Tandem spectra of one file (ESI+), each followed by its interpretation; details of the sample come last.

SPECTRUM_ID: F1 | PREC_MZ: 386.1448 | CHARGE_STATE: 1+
97.029; 249 C5H5O2+ | 99.044; 240 C5H7O2+ | 111.044; 256 C6H7O2+ | 161.097; 208 C11H13O+ | 173.096; 219 C12H13O+
189.091; 208 C12H13O2+ | 215.108; 270 C14H15O2+ | 217.087; 231 C13H13O3+ | 231.101; 254 C14H15O3+ | 243.102; 215 C15H15O3+
245.081; 221 C14H13O4+ | 259.097; 321 C15H15O4+ | 287.092; 256 C16H15O5+ (loss of CH9NO4) | 287.128; 274 | 291.087; 209 C15H15O6+ (loss of C2H9NO3)
305.103; 718 C16H17O6+ (loss of CH7NO3) | 305.139; 289 | 315.123; 203 | 318.098; 292 C16H16NO6+ (loss of CH8O3) | 322.131; 232
323.114; 527 C16H19O7+ (loss of CH5NO2) | 333.097; 526 C17H17O7+ (loss of 2 H2O + NH3) | 333.134; 527 | 351.108; 1000 C17H19O8+ (loss of H2O + NH3) | 351.146; 523
368.130; 378 | 368.178; 239 | 369.116; 657
//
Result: Composition C17H24NO9+; not identified further. It comes off at 3.3 min.

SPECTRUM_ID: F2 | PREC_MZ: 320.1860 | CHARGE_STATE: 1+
81.034; 10 C5H5O+ | 87.044; 17 C4H7O2+ | 99.044; 10 C5H7O2+ | 123.044; 9 C7H7O2+ | 130.086; 21 C6H12NO2+
135.044; 10 C8H7O2+ | 141.055; 9 C7H9O3+ | 148.112; 15 C10H14N+ | 167.070; 17 C9H11O3+ | 168.066; 10 C8H10NO3+
176.143; 15 C12H18N+ | 195.065; 23 C10H11O4+ | 202.097; 9 | 214.071; 9 | 225.076; 10
239.091; 17 | 257.101; 12 | 267.086; 15 | 274.109; 11 | 279.132; 10
284.222; 10 | 285.097; 18 | 288.142; 12 | 302.104; 12 | 302.143; 19
302.173; 19 | 303.137; 11 | 320.186; 1000 precursor
//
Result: Composition C18H26NO4+; not identified further. It comes off at 3.3 min.

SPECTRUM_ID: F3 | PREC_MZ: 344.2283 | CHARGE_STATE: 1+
89.060; 1000 C4H9O2+ from *CCOCCO | 133.086; 718 C6H13O3+ from *CCOCCOCCO | 177.112; 181 C8H17O4+ from *CCOCCOCCOCCO | 239.149; 33 | 283.175; 36
327.202; 349 C14H31O8+ (loss of NH3)
//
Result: C14H30O8, seen as [M+NH4]+; assigned to heptaethylene glycol, OCCOCCOCCOCCOCCOCCOCCO. It comes off at 3.3 min.
Candidates for C14H30O8 [M+NH4]+, with the chance of each: heptaethylene glycol, OCCOCCOCCOCCOCCOCCOCCO, p=0.96 | other, p=0.04

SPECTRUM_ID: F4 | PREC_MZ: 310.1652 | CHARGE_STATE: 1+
88.040; 237 C3H6NO2+ | 132.081; 44 C9H10N+ | 149.096; 65 C10H13O+ | 160.076; 45 C10H10NO+ | 165.091; 70 C10H13O2+
174.128; 56 C12H16N+ | 190.123; 39 C12H16NO+ | 191.107; 51 C12H15O2+ | 192.102; 93 C11H14NO2+ | 208.134; 39 C12H18NO2+
218.118; 53 C13H16NO2+ (loss of C3H8O3) | 222.077; 34 C11H12NO4+ (loss of C5H12O) | 232.097; 34 C13H14NO3+ (loss of C3H10O2) | 232.134; 38 C14H18NO2+ (loss of C2H6O3) | 236.064; 38
246.113; 84 C14H16NO3+ (loss of C2H8O2) | 248.128; 71 C14H18NO3+ (loss of C2H6O2) | 250.144; 144 C14H20NO3+ (loss of C2H4O2) | 252.123; 72 C13H18NO4+ (loss of C3H6O) | 260.091; 35
264.124; 40 C14H18NO4+ (loss of C2H6O) | 274.107; 113 | 278.073; 51 | 278.103; 40 | 292.082; 38
292.119; 224 | 292.156; 36 C16H22NO4+ (loss of H2O) | 310.166; 1000 precursor
//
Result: Composition C16H24NO5+; not identified further. It comes off at 3.3 min.

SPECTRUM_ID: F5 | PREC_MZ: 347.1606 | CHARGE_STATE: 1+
227.121; 40 | 242.105; 48 | 255.113; 74 C15H15N2O2+ (loss of C3H8O3) | 283.108; 39 | 287.139; 76 C16H19N2O3+ (loss of C2H4O2)
315.134; 1000 C17H19N2O4+ (loss of CH4O) | 329.112; 61 | 329.149; 63 C18H21N2O4+ (loss of H2O) | 347.161; 915 precursor
//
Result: C18H23N2O5+; most likely C18H22N2O5 as [M+H]+. No structure assigned. It comes off at 3.3 min.

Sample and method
Source given for the study: environmental samples
Instrument: Q Exactive
Study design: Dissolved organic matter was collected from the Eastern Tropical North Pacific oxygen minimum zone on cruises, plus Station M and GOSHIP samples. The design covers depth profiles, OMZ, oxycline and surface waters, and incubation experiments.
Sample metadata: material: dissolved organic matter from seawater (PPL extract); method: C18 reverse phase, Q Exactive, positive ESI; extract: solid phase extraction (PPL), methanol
Dataset: Lab ETNP 2017 and 2018
